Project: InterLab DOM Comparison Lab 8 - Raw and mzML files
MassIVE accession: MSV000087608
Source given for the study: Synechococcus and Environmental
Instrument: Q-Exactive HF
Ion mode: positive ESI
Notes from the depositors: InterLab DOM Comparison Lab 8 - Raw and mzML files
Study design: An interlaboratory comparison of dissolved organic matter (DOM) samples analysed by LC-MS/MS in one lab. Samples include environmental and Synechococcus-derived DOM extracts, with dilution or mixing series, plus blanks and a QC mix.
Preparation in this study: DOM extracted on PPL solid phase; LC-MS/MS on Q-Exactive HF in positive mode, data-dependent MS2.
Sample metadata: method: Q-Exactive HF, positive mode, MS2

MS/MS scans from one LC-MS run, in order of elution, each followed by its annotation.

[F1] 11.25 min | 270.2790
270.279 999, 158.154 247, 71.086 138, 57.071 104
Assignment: Ion C17H36NO+, likely [M+H]+ of C17H35NO; structure open.
Structure candidates for C17H35NO [M+H]+, most likely first: 28% N,N-bis(2-ethylhexyl)formamide, CCCCC(CC)CN(C=O)CC(CC)CCCC; 6% N,N-dioctylformamide, CCCCCCCCN(C=O)CCCCCCCC; 4% N-octylnonanamide, CCCCCCCCNC(=O)CCCCCCCC; 62% not listed

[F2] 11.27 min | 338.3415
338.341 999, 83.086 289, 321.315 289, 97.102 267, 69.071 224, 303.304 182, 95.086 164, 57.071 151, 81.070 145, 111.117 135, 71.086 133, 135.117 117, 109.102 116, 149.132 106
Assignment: Composition C22H44NO+; not identified further. Likely class: Fatty Acyls.

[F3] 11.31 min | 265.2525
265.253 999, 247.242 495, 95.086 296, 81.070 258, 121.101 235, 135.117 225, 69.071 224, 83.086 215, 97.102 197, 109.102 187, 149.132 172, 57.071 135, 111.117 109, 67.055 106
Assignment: Composition C18H33O+; not identified further. Likely class: Fatty Acyls.

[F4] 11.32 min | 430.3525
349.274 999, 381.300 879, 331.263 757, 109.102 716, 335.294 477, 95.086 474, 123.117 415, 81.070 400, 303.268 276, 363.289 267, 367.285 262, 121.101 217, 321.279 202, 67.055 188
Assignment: Ion C24H48NO5+, likely [M+NH4]+ of C24H44O5; structure open.

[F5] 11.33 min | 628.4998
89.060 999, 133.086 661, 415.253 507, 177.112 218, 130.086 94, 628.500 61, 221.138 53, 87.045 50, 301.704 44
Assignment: Ion C32H70NO10+, likely [M+NH4]+ of C32H66O10; structure open. Likely class: Organooxygen compounds.
Structure candidates for C32H66O10 [M+NH4]+, most likely first: 50% CCCCCCCCCCCCCCOCCOCCOCCOCCOCCOCCOCCOCCOCCO; 50% not listed

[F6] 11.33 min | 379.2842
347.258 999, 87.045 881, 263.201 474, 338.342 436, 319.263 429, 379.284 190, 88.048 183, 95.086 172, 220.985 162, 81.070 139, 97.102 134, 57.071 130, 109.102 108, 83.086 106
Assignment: Composition C23H39O4+; not identified further.

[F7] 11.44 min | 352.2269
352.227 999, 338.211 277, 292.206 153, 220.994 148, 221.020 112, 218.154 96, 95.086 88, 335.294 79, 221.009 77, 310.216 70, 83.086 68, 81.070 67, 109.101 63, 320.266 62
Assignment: Composition C23H30NO2+; not identified further.

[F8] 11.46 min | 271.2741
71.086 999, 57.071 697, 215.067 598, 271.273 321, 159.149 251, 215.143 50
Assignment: Ion C16H35N2O+, likely [M+H]+ of C16H34N2O; structure open. Likely class: Organonitrogen compounds.
Structure candidates for C16H34N2O [M+H]+, most likely first: 39% N,N-dioctylnitrous amide, CCCCCCCCN(CCCCCCCC)N=O; 11% N,N-bis(2-ethylhexyl)nitrous amide, CCCCC(CC)CN(CC(CC)CCCC)N=O; 50% not listed

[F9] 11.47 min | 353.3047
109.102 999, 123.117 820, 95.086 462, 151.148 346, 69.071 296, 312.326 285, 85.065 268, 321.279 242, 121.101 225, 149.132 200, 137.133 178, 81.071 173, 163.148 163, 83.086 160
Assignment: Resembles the [M+H-H2O]+ spectrum of MG 16:1 (m/z 311.2581); the precursor differs by +C3H6. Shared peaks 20, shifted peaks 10. That gives C22H41O3+. Treat the relationship as a lead only.

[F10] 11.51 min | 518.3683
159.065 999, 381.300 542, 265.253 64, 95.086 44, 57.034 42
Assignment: Ion C27H52NO8+, likely [M+NH4]+ of C27H48O8; structure open.
Structure candidates for C27H48O8 [M+NH4]+, most likely first: 45% 2,3-diacetyloxypropyl 12-acetyloxyoctadecanoate, CCCCCCC(CCCCCCCCCCC(=O)OCC(COC(C)=O)OC(C)=O)OC(C)=O; 7% 1,3-diacetyloxypropan-2-yl 12-acetyloxyoctadecanoate, CCCCCCC(CCCCCCCCCCC(=O)OC(COC(C)=O)COC(C)=O)OC(C)=O; 6% CCCCCCCC(CCCCCCCCCC(=O)OCC(COC(C)=O)OC(C)=O)OC(C)=O; 4% 2,3-diacetyloxypropyl 9-acetyloxyoctadecanoate, CCCCCCCCCC(CCCCCCCC(=O)OCC(COC(C)=O)OC(C)=O)OC(C)=O; 3% 1,3-diacetyloxypropan-2-yl 10-acetyloxyoctadecanoate, CCCCCCCCC(CCCCCCCCC(=O)OC(COC(C)=O)COC(C)=O)OC(C)=O; 35% not listed

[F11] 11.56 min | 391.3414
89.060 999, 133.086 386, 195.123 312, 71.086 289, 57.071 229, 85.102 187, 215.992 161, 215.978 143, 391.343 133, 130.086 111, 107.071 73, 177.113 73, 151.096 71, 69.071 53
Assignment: Composition C22H47O5+; not identified further. Likely class: Organooxygen compounds.

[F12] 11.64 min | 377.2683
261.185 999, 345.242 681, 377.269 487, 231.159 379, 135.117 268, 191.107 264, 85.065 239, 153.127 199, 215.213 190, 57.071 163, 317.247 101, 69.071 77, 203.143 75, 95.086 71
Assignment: Ion C23H37O4+, likely [M+H]+ of C23H36O4; structure open.

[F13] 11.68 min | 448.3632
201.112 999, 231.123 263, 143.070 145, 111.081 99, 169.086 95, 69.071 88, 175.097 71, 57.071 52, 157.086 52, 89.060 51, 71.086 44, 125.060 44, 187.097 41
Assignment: Ion C24H50NO6+, likely [M+NH4]+ of C24H46O6; structure open. Likely class: Fatty Acyls.

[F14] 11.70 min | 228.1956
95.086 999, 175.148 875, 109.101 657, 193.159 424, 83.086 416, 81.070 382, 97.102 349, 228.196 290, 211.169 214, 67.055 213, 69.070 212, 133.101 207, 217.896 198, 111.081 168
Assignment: Composition C13H26NO2+; not identified further. Likely class: Fatty Acyls.

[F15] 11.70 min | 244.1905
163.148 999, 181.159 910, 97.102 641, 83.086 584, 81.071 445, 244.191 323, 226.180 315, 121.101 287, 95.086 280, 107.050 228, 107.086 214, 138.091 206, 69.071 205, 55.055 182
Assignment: Level 3: related to the [M+H]+ ion of Brassylic acid, O=C(O)CCCCCCCCCCCC(=O)O, with +HN -O (-0.9840 Da). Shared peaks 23, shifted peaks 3. Likely C13H25NO3, observed as [M+H]+. Treat the relationship as a lead only.

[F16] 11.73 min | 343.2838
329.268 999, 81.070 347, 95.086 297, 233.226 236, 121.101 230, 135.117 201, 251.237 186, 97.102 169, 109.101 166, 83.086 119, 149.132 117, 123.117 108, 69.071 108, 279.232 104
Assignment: Ion C20H39O4+, likely [M+H]+ of C20H38O4; structure open.
Structure candidates for C20H38O4 [M+H]+, most likely first: 19% Dimethyl octadecanedioate, COC(=O)CCCCCCCCCCCCCCCCC(=O)OC; 81% not listed

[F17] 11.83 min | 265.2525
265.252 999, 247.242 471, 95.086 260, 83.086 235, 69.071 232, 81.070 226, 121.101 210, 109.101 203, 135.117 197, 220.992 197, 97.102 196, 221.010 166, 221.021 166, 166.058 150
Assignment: Composition C18H33O+; not identified further.

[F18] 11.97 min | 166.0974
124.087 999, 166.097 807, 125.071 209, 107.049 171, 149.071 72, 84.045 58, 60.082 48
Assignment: Ion C8H12N3O+, likely [M+H]+ of C8H11N3O; structure open.
Structure candidates for C8H11N3O [M+H]+, most likely first: 9% N-(2,5-dimethylpyrimidin-4-yl)acetamide, CC(=O)Nc1nc(C)ncc1C (in silico); 4% CC(=O)Nc1cnc(C)nc1C (in silico); 4% CC(=O)Nc1nc(C)cnc1C (in silico); 83% not listed

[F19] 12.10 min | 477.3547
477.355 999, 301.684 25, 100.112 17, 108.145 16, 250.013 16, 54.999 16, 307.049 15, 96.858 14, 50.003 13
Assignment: Unassigned.

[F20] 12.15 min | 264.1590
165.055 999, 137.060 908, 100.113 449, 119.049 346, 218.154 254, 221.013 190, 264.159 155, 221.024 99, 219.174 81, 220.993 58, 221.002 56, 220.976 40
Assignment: Ion C15H22NO3+, likely [M+H]+ of C15H21NO3; structure open. Likely class: Carboxylic acids and derivatives.
Structure candidates for C15H21NO3 [M+H]+, most likely first: 21% 2-(cyclohexylamino)-2-(4-hydroxyphenyl)propanoic acid, CC(NC1CCCCC1)(C(=O)O)c1ccc(O)cc1; 79% not listed

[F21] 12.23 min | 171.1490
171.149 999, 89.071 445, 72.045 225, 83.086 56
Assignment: Ion C9H19N2O+, likely [M+H]+ of C9H18N2O; structure open.
Structure candidates for C9H18N2O [M+H]+, most likely first: 28% 3-Cyclohexyl-1,1-dimethylurea, CN(C)C(=O)NC1CCCCC1; 72% not listed

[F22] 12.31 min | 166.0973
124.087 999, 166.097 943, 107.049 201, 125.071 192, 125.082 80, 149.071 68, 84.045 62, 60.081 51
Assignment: Ion C8H12N3O+, likely [M+H]+ of C8H11N3O; structure open.
Structure candidates for C8H11N3O [M+H]+, most likely first: 9% N-(2,5-dimethylpyrimidin-4-yl)acetamide, CC(=O)Nc1nc(C)ncc1C (in silico); 4% CC(=O)Nc1cnc(C)nc1C (in silico); 4% CC(=O)Nc1nc(C)cnc1C (in silico); 83% not listed

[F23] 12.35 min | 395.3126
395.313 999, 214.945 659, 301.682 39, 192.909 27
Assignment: Not annotated.

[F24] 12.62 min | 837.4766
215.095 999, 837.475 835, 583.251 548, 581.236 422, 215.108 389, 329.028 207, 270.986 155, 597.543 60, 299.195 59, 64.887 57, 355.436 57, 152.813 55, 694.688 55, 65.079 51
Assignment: Unassigned.

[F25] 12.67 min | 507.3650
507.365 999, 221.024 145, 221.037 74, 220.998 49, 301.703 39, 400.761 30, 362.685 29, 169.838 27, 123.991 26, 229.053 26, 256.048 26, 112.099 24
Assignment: Not annotated.

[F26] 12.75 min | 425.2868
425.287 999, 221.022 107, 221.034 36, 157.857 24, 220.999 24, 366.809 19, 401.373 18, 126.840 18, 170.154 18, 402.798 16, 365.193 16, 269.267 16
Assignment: No confident match or formula.

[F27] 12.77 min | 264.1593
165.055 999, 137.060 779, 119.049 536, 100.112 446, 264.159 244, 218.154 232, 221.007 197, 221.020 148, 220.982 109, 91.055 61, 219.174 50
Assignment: Ion C15H22NO3+, likely [M+H]+ of C15H21NO3; structure open. Likely class: Carboxylic acids and derivatives.
Structure candidates for C15H21NO3 [M+H]+, most likely first: 21% 2-(cyclohexylamino)-2-(4-hydroxyphenyl)propanoic acid, CC(NC1CCCCC1)(C(=O)O)c1ccc(O)cc1; 79% not listed

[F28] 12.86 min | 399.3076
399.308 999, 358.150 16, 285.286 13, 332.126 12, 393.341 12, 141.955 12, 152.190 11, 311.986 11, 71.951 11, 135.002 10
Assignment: No annotation.

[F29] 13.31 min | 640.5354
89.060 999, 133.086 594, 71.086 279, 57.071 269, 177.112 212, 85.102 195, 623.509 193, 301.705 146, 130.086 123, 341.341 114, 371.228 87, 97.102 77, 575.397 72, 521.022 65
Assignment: Ion C34H74NO9+, likely [M+NH4]+ of C34H70O9; structure open. Likely class: Organooxygen compounds.
Structure candidates for C34H70O9 [M+NH4]+, most likely first: 30% CCCCCCCCCCCCCCCCCCOCCOCCOCCOCCOCCOCCOCCOCCO; 70% not listed

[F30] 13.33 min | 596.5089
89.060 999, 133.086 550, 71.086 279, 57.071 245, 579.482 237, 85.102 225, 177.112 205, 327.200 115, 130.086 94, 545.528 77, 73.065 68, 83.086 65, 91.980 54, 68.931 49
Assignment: Ion C32H70NO8+, likely [M+NH4]+ of C32H66O8; structure open. Likely class: Organooxygen compounds.
Structure candidates for C32H66O8 [M+NH4]+, most likely first: 51% CCCCCCCCCCCCCCCCCCOCCOCCOCCOCCOCCOCCOCCO; 49% not listed

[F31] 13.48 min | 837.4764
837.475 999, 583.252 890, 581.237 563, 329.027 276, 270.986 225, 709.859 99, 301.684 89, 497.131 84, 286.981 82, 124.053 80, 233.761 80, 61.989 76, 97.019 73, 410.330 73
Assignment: Unknown.

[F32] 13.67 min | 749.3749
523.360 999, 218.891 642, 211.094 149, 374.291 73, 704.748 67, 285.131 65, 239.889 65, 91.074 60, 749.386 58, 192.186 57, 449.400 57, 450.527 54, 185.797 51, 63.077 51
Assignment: No confident match or formula.

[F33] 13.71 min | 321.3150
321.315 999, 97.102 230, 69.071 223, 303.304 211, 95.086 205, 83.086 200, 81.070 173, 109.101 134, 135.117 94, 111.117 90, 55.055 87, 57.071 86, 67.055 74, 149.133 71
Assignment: Lipid FA 22:1 (C22H42O2, [M+H-H2O]+); chains and positions are not fixed.
